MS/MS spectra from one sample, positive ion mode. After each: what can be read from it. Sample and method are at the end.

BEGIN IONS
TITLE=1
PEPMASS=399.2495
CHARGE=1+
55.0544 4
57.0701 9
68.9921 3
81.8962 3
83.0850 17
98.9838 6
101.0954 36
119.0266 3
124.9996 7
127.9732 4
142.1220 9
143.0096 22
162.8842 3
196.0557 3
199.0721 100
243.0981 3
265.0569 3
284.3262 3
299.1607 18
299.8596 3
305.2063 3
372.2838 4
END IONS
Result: Neutral formula C18H39O7P ([M+H]+); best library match Tri(butoxyethyl)phosphate, SMILES O(CCOCCCC)P(=O)(OCCOCCCC)OCCOCCCC. A positional isomer or stereoisomer could give the same spectrum. (Organic acids and derivatives > Organic phosphoric acids and derivatives). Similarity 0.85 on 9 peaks. RT 578 s.
Peak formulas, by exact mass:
m/z 57.0701 C4H9+
m/z 83.0850 C6H11+
m/z 98.9838 H4O4P+
m/z 101.0954 C6H13O+
m/z 124.9996 C2H6O4P+
m/z 143.0096 C2H8O5P+
m/z 199.0721 C6H16O5P+
m/z 243.0981 C8H20O6P+
m/z 299.1607 C12H28O6P+

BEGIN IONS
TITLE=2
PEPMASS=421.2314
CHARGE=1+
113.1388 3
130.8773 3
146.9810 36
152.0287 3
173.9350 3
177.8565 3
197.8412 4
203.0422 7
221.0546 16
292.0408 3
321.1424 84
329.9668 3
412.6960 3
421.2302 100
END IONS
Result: Likely formula C18H39O7P ([M+Na]+, ion C18H39NaO7P+). RT 578 s.
Peak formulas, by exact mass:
m/z 146.9810 C2H5NaO4P+
m/z 221.0546 C6H15NaO5P+
m/z 321.1424 C12H27NaO6P+
m/z 421.2302 C18H39NaO7P+ precursor
Possible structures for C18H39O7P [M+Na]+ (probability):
Tri(butoxyethyl)phosphate, CCCCOCCOP(=O)(OCCOCCCC)OCCOCCCC, p=0.17
not listed, p=0.83

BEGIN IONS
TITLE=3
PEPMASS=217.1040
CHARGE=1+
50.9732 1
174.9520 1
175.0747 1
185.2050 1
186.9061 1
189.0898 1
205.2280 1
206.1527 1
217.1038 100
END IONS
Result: Unknown. RT 581 s.

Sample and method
Acquired on: Q Exactive
Run type: blank
Project: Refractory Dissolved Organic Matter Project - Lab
